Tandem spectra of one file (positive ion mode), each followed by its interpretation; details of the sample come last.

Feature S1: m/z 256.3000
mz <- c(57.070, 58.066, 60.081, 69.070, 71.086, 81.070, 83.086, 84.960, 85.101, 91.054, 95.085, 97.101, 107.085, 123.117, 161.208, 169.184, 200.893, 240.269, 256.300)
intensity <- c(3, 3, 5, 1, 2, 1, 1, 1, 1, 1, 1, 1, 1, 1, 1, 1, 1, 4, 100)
ann <- c("C4H9+", "C3H8N+", "C3H10N+", "C5H9+", "C5H11+", NA, "C6H11+", NA, "C6H13+", NA, NA, "C7H13+", NA, NA, NA, NA, NA, "C16H34N+ loss of CH4", "precursor")
Ion formula C17H38N+; adduct and structure open. Retention 299 s.

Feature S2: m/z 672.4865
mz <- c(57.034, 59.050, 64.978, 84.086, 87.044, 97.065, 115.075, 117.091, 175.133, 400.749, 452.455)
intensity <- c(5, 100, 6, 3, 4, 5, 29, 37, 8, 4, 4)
ann <- c("C3H5O+", "C3H7O+", NA, NA, NA, "C6H9O+", "C6H11O2+", "C6H13O2+", "C9H19O3+", NA, NA)
C33H70NO12+; most likely C33H66O12 as [M+NH4]+. No structure assigned. Likely class: Organooxygen compounds. Retention 294 s.
Structure candidates for C33H66O12 [M+NH4]+, most likely first: CC(O)COC(C)COC(C)COC(C)COC(C)COC(C)COC(C)COC(C)COC(C)COC(C)COCC1CO1 (in silico) (8%) | CC(CO)OCC(C)OCC(C)OCC(C)OCC(C)OCC(C)OCC(C)OCC(C)OCC(C)OCC(C)OCC1CO1 (in silico) (3%) | not listed (89%)

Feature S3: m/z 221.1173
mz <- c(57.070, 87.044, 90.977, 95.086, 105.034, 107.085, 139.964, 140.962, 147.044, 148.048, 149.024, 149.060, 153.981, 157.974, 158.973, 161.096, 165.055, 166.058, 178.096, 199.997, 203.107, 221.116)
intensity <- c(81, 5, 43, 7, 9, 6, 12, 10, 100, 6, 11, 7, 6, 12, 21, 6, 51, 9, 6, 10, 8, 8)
ann <- c("C4H9+", "C4H7O2+", NA, "C7H11+", "C7H5O+", "C8H11+", NA, NA, "C9H7O2+ loss of C4H10O", NA, "C8H5O3+ loss of C5H12", "C9H9O2+ loss of C4H8O", NA, NA, NA, "C11H13O+ loss of C2H4O2", "C9H9O3+ loss of C4H8", NA, NA, NA, "C13H15O2+ loss of H2O", "precursor")
C13H17O3+; most likely C13H16O3 as [M+H]+. No structure assigned. Retention 302 s.
Structure candidates for C13H16O3 [M+H]+, most likely first: 3-(3-tert-butyl-4-hydroxyphenyl)prop-2-enoic acid, CC(C)(C)c1cc(C=CC(=O)O)ccc1O (41%) | 3-(5-tert-butyl-2-hydroxyphenyl)prop-2-enoic acid, CC(C)(C)c1ccc(O)c(C=CC(=O)O)c1 (6%) | not listed (53%)

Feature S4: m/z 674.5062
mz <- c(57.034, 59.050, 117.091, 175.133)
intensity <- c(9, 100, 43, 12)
ann <- c("C3H5O+", "C3H7O+", "C6H13O2+", "C9H19O3+")
Best structure, with high confidence: PPG (11), CC(O)COC(C)COC(C)COC(C)COC(C)COC(C)COC(C)COC(C)COC(C)COC(C)COC(C)CO (C33H68O12, [M+NH4]+). Likely class: Organooxygen compounds. Retention 286 s.
Structure candidates for C33H68O12 [M+NH4]+, most likely first: PPG (11), CC(O)COC(C)COC(C)COC(C)COC(C)COC(C)COC(C)COC(C)COC(C)COC(C)COC(C)CO (94%) | not listed (6%)

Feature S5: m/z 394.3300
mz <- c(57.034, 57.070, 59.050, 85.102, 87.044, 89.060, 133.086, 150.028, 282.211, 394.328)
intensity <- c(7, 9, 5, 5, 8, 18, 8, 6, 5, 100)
ann <- c("C3H5O+", "C4H9+", "C3H7O+", "C6H13+", "C4H7O2+", NA, NA, NA, NA, "precursor")
Ion formula C22H45NNaO3+; adduct and structure open. Another ion of the same compound would help confirm this. Retention 317 s.

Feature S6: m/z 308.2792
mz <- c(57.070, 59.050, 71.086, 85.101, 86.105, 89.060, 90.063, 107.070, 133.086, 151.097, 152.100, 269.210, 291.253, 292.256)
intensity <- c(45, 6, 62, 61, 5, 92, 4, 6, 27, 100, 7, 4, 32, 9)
ann <- c("C4H9+", "C3H7O+", "C5H11+", "C6H13+", NA, NA, NA, "C4H11O3+", NA, "C6H15O4+", NA, NA, "C16H35O4+ loss of NH3", NA)
C16H38NO4+; most likely C16H34O4 as [M+NH4]+. No structure assigned. Likely class: Organooxygen compounds. Retention 304 s.
Structure candidates for C16H34O4 [M+NH4]+, most likely first: 2-[2-(2-decoxyethoxy)ethoxy]ethanol, CCCCCCCCCCOCCOCCOCCO (49%) | 2-[2-[2-(8-methylnonoxy)ethoxy]ethoxy]ethanol, CC(C)CCCCCCCOCCOCCOCCO (14%) | 2-[2-[2-(3-methylnonoxy)ethoxy]ethoxy]ethanol, CCCCCCC(C)CCOCCOCCOCCO (6%) | 2-[2-[2-(7-methylnonoxy)ethoxy]ethoxy]ethanol, CCC(C)CCCCCCOCCOCCOCCO (4%) | not listed (27%)

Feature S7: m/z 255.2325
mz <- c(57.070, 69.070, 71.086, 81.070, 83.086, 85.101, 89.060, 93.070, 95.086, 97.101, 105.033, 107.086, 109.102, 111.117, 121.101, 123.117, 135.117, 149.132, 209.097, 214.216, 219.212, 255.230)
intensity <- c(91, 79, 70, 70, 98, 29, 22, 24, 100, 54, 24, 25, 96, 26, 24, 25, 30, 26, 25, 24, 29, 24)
ann <- c("C4H9+", "C5H9+", "C5H11+", "C6H9+", "C6H11+", "C6H13+", NA, "C7H9+", "C7H11+", "C7H13+", NA, "C8H11+", "C8H13+", "C8H15+", "C9H13+", "C9H15+", "C10H15+", NA, NA, NA, "C16H27+ loss of 2 H2O", "precursor")
Ion formula C16H31O2+; adduct and structure open. Retention 317 s.

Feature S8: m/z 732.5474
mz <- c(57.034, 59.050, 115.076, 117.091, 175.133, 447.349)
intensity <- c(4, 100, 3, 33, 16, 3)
ann <- c(NA, "C3H7O+", NA, "C6H13O2+", "C9H19O3+", NA)
Best structure, with high confidence: PPG (12), CC(O)COC(C)COC(C)COC(C)COC(C)COC(C)COC(C)COC(C)COC(C)COC(C)COC(C)COC(C)CO (C36H74O13, [M+NH4]+). Likely class: Organooxygen compounds. Retention 299 s.
Structure candidates for C36H74O13 [M+NH4]+, most likely first: PPG (12), CC(O)COC(C)COC(C)COC(C)COC(C)COC(C)COC(C)COC(C)COC(C)COC(C)COC(C)COC(C)CO (94%) | not listed (6%)

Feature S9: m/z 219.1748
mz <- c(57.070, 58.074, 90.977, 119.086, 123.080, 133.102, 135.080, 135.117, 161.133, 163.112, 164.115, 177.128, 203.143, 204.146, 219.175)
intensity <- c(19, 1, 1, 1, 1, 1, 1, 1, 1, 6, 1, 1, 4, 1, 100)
ann <- c("C4H9+", NA, NA, "C9H11+", "C8H11O+ loss of C7H12", "C10H13+ loss of C5H10O", "C9H11O+ loss of C6H12", "C10H15+ loss of C5H8O", "C12H17+ loss of C3H6O", "C11H15O+ loss of C4H8", NA, NA, "C14H19O+ loss of CH4", NA, "precursor")
C15H23O+; most likely C15H22O as [M+H]+. No structure assigned. Retention 314 s.
Structure candidates, most likely first: 3,5-Di-tert-butylbenzaldehyde, CC(C)(C)c1cc(C=O)cc(C(C)(C)C)c1 as [M+H]+ (35%) | 3,5-Di-tert-butyl-4-hydroxybenzyl alcohol, CC(C)(C)c1cc(CO)cc(C(C)(C)C)c1O as [M+H-H2O]+ (8%) | not listed (57%)

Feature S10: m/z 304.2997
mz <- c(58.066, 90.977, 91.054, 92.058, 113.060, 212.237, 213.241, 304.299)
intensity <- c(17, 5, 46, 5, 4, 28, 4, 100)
ann <- c("C3H8N+", NA, "C7H7+", NA, NA, "C14H30N+ loss of C7H8", NA, "precursor")
Benzododecinium, CCCCCCCCCCCC[N+](C)(C)Cc1ccccc1 or a close isomer (C21H38N, [M]+). Likely class: Benzene and substituted derivatives. Retention 300 s.
Structure candidates for C21H38N [M]+, most likely first: Benzododecinium, CCCCCCCCCCCC[N+](C)(C)Cc1ccccc1 (95%) | not listed (5%)

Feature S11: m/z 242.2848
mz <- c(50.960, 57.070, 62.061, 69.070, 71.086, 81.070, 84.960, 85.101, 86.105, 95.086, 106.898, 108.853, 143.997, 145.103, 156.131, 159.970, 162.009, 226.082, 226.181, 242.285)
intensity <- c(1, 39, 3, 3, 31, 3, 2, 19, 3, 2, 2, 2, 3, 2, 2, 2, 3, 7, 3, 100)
ann <- c(NA, "C4H9+", NA, "C5H9+", "C5H11+", NA, NA, "C6H13+", NA, NA, NA, NA, NA, NA, NA, NA, NA, NA, NA, "precursor")
Ion formula C16H36N+; adduct and structure open. Likely class: Organonitrogen compounds. Retention 267 s.

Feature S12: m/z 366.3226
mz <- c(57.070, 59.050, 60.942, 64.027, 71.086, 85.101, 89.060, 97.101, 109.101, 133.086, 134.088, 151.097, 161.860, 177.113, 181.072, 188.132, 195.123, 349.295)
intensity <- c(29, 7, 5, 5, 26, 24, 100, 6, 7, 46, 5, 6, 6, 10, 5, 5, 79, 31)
ann <- c("C4H9+", "C3H7O+", NA, NA, "C5H11+", "C6H13+", NA, "C7H13+", "C8H13+", NA, NA, "C6H15O4+", NA, NA, NA, NA, "C8H19O5+", "C19H41O5+ loss of NH3")
C19H44NO5+; most likely C19H40O5 as [M+NH4]+. No structure assigned. Likely class: Organooxygen compounds. Retention 320 s.
Structure candidates for C19H40O5 [M+NH4]+, most likely first: 2-[2-[2-(2-undecoxyethoxy)ethoxy]ethoxy]ethanol, CCCCCCCCCCCOCCOCCOCCOCCO (50%) | 2-[2-[2-[2-(9-methyldecoxy)ethoxy]ethoxy]ethoxy]ethanol, CC(C)CCCCCCCCOCCOCCOCCOCCO (4%) | not listed (46%)

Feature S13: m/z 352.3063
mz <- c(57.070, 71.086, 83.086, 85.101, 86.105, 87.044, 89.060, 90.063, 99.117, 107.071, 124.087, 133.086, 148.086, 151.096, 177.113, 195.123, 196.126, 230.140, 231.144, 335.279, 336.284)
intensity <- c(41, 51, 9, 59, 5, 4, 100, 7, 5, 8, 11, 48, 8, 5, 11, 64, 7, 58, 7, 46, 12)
ann <- c("C4H9+", "C5H11+", "C6H11+", "C6H13+", NA, "C4H7O2+", NA, NA, "C7H15+", "C4H11O3+", NA, NA, NA, "C6H15O4+", NA, "C8H19O5+", NA, NA, NA, "C18H39O5+ loss of NH3", NA)
Ion formula C18H42NO5+; adduct and structure open. Likely class: Organooxygen compounds. Retention 303 s.
Structure candidates for C18H38O5 [M+NH4]+, most likely first: 2-[2-[2-(2-decoxyethoxy)ethoxy]ethoxy]ethanol, CCCCCCCCCCOCCOCCOCCOCCO (12%) | 2-[2-[2-[2-(8-methylnonoxy)ethoxy]ethoxy]ethoxy]ethanol, CC(C)CCCCCCCOCCOCCOCCOCCO (8%) | 2-[2-[2-[2-(5-methylnonoxy)ethoxy]ethoxy]ethoxy]ethanol, CCCCC(C)CCCCOCCOCCOCCOCCO (6%) | not listed (74%)

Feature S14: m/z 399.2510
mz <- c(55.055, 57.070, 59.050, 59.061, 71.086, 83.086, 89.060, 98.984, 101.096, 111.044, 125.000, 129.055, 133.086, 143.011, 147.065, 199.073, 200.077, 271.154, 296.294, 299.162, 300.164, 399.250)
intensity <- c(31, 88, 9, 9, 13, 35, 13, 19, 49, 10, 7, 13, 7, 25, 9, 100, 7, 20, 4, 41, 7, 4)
ann <- c("C4H7+", "C4H9+", "C3H7O+", NA, "C5H11+", "C6H11+", "C4H9O2+", "H4O4P+", "C6H13O+", "C6H7O2+", "C2H6O4P+", "C6H9O3+", "C6H13O3+", "C2H8O5P+", "C6H11O4+", "C6H16O5P+", NA, NA, NA, "C12H28O6P+", NA, "precursor")
Best structure, with high confidence: Tri(butoxyethyl)phosphate, CCCCOCCOP(=O)(OCCOCCCC)OCCOCCCC (C18H39O7P, [M+H]+). Likely class: Organic phosphoric acids and derivatives. Retention 314 s.
Structure candidates for C18H39O7P [M+H]+, most likely first: Tri(butoxyethyl)phosphate, CCCCOCCOP(=O)(OCCOCCCC)OCCOCCCC (94%) | not listed (6%)

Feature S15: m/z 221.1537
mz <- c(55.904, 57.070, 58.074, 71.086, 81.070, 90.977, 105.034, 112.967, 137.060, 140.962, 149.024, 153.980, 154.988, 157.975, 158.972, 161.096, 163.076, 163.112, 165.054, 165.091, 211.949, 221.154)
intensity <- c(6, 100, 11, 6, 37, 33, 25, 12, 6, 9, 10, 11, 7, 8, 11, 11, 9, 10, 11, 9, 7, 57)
ann <- c(NA, "C4H9+", NA, "C5H11+", "C6H9+", NA, "C7H5O+", NA, "C8H9O2+ loss of C6H12", NA, NA, NA, NA, NA, NA, "C11H13O+ loss of C3H8O", "C10H11O2+ loss of C4H10", "C11H15O+ loss of C3H6O", NA, "C10H13O2+ loss of C4H8", NA, "precursor")
C14H21O2+; most likely C14H20O2 as [M+H]+. No structure assigned. Retention 314 s.

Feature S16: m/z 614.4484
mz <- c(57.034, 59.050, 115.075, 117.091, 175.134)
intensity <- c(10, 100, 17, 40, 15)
ann <- c("C3H5O+", "C3H7O+", "C6H11O2+", "C6H13O2+", "C9H19O3+")
C30H64NO11+; most likely C30H60O11 as [M+NH4]+. No structure assigned. Likely class: Organooxygen compounds. Retention 280 s.
Structure candidates for C30H60O11 [M+NH4]+, most likely first: CC(O)COC(C)COC(C)COC(C)COC(C)COC(C)COC(C)COC(C)COC(C)COCC1CO1 (in silico) (16%) | CC(CO)OCC(C)OCC(C)OCC(C)OCC(C)OCC(C)OCC(C)OCC(C)OCC(C)OCC1CO1 (in silico) (6%) | not listed (78%)

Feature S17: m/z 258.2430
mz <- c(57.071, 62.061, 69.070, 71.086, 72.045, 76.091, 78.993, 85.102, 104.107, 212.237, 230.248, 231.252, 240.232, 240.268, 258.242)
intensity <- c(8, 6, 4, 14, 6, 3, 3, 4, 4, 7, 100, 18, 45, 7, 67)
ann <- c("C4H9+", "C2H8NO+", NA, "C5H11+", "C3H6NO+", NA, NA, "C6H13+", "C5H14NO+", "C14H30N+ loss of CH2O2", "C14H32NO+ loss of CO", NA, "C15H30NO+ loss of H2O", NA, "precursor")
C15H32NO2+; most likely C15H31NO2 as [M+H]+. No structure assigned. Likely class: Carboxylic acids and derivatives. Retention 311 s.
Structure candidates for C15H31NO2 [M+H]+, most likely first: CCCCCCCCCCCCN(C=O)CCO (in silico) (20%) | not listed (80%)

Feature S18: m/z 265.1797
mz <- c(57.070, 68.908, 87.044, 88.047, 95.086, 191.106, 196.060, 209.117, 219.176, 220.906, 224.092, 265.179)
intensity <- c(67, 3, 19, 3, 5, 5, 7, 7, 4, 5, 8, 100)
ann <- c("C4H9+", NA, "C4H7O2+", NA, "C7H11+", "C12H15O2+ loss of C4H10O", NA, "C12H17O3+ loss of C4H8", "C15H23O+ loss of CH2O2", NA, NA, "precursor")
C16H25O3+; most likely C16H24O3 as [M+H]+. No structure assigned. Retention 290 s.
Structure candidates for C16H24O3 [M+H]+, most likely first: 2-(3,5-ditert-butyl-4-hydroxyphenyl)acetic acid, CC(C)(C)c1cc(CC(=O)O)cc(C(C)(C)C)c1O (17%) | Methyl 3,5-di-tert-butyl-4-hydroxybenzoate, COC(=O)c1cc(C(C)(C)C)c(O)c(C(C)(C)C)c1 (13%) | not listed (70%)

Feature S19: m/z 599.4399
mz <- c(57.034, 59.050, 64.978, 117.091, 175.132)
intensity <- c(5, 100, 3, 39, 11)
ann <- c("C3H5O+", "C3H7O+", NA, "C6H13O2+", "C9H19O3+")
PPG (10), C30H62O11, [M+H]+, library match (level 2). SMILES CC(O)COC(C)COC(C)COC(C)COC(C)COC(C)COC(C)COC(C)COC(C)COC(C)CO A positional isomer or stereoisomer could give the same spectrum. Class: Organic oxygen compounds / Organooxygen compounds. Retention 270 s.

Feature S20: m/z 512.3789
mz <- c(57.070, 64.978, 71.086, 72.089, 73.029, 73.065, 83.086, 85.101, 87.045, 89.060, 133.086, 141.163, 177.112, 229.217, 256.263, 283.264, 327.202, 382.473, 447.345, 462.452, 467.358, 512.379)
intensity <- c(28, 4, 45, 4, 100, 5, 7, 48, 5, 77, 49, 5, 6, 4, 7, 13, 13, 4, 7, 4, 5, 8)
ann <- c("C4H9+", NA, "C5H11+", NA, "C3H5O2+", "C4H9O+", "C6H11+", "C6H13+", "C4H7O2+", "C4H9O2+", "C6H13O3+", "C10H21+", "C8H17O4+", NA, "C16H34NO+", NA, "C14H31O8+", NA, NA, NA, "C24H51O8+ loss of CH3NO", "precursor")
C25H54NO9+; most likely C25H50O9 as [M+NH4]+. No structure assigned. Likely class: Carboxylic acids and derivatives. Retention 317 s.
Structure candidates for C25H50O9 [M+NH4]+, most likely first: CCCCCCCCCCOCCOCCOCCOCCOCCOCCOCCOC=O (in silico) (16%) | not listed (84%)

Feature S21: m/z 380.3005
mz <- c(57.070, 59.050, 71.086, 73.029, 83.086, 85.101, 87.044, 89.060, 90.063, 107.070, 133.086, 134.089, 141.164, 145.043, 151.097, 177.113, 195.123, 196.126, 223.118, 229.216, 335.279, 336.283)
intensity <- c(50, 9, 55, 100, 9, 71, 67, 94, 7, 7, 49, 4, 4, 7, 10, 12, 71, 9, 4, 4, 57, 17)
ann <- c("C4H9+", "C3H7O+", "C5H11+", "C3H5O2+", "C6H11+", "C6H13+", "C4H7O2+", "C4H9O2+", NA, "C4H11O3+", "C6H13O3+", NA, NA, NA, "C6H15O4+", "C8H17O4+", "C8H19O5+", NA, NA, "C14H29O2+", "C18H39O5+ loss of CH3NO", NA)
C19H42NO6+; most likely C19H38O6 as [M+NH4]+. No structure assigned. Likely class: Carboxylic acids and derivatives. Retention 320 s.
Structure candidates for C19H38O6 [M+NH4]+, most likely first: CCCCCCCCCCOCCOCCOCCOCCOC=O (in silico) (18%) | not listed (82%)

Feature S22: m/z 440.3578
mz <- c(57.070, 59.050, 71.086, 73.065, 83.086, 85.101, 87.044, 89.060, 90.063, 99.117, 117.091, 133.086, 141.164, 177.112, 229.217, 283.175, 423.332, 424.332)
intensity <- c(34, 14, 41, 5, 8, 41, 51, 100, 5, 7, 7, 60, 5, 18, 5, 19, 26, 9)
ann <- c("C4H9+", "C3H7O+", "C5H11+", "C4H9O+", "C6H11+", "C6H13+", "C4H7O2+", "C4H9O2+", NA, "C7H15+", "C6H13O2+", "C6H13O3+", "C10H21+", "C8H17O4+", "C14H29O2+", "C12H27O7+", "C22H47O7+ loss of NH3", NA)
C22H50NO7+; most likely C22H46O7 as [M+NH4]+. No structure assigned. Likely class: Organooxygen compounds. Retention 305 s.
Structure candidates for C22H46O7 [M+NH4]+, most likely first: CCCCCCCCCCOCCOCCOCCOCCOCCOCCO (44%) | CC(C)CCCCCCCOCCOCCOCCOCCOCCOCCO (7%) | not listed (49%)

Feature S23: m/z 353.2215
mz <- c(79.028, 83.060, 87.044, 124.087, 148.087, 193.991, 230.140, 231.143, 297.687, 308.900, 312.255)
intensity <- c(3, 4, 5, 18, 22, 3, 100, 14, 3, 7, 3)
No annotation. Retention 271 s.

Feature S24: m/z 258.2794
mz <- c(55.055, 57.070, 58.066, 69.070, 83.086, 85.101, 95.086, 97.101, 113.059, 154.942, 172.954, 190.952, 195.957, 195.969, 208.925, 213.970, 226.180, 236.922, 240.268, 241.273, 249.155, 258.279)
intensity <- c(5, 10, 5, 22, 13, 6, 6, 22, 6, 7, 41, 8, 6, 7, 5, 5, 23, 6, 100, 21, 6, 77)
ann <- c("C4H7+", "C4H9+", "C3H8N+", "C5H9+", "C6H11+", "C6H13+", "C7H11+", "C7H13+", NA, NA, NA, NA, NA, NA, NA, NA, NA, NA, "C16H34N+ loss of H2O", NA, NA, "precursor")
C16H36NO+; most likely C16H35NO as [M+H]+. No structure assigned. Retention 271 s.
Structure candidates for C16H35NO [M+H]+, most likely first: 1-aminohexadecan-2-ol, CCCCCCCCCCCCCCC(O)CN (23%) | not listed (77%)

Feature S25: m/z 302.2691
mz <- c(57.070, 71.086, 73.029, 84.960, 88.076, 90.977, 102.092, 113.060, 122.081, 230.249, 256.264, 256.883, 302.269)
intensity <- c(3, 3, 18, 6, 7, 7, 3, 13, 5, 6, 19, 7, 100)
ann <- c("C4H9+", "C5H11+", "C3H5O2+", NA, "C4H10NO+", NA, "C5H12NO+", "C6H9O2+", "C4H12NO3+", "C14H32NO+ loss of C3H4O2", "C16H34NO+ loss of CH2O2", NA, "precursor")
Ion formula C17H36NO3+; adduct and structure open. Retention 265 s.

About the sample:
MS platform: Q Exactive
Study design: Metabolic profiling of a molecule named 94NPD1 related to kulomo, from the sea hare-like mollusc Philinopsis speciosa. The run set holds one sample together with blanks and a standard mix.
Sample metadata: run type: blank; method: C18 RP UHPLC, positive LC-MS/MS, Q Exactive
Project: Kulomo-related molecule 94NPD1
Keywords: kulomo, metabolite
Repository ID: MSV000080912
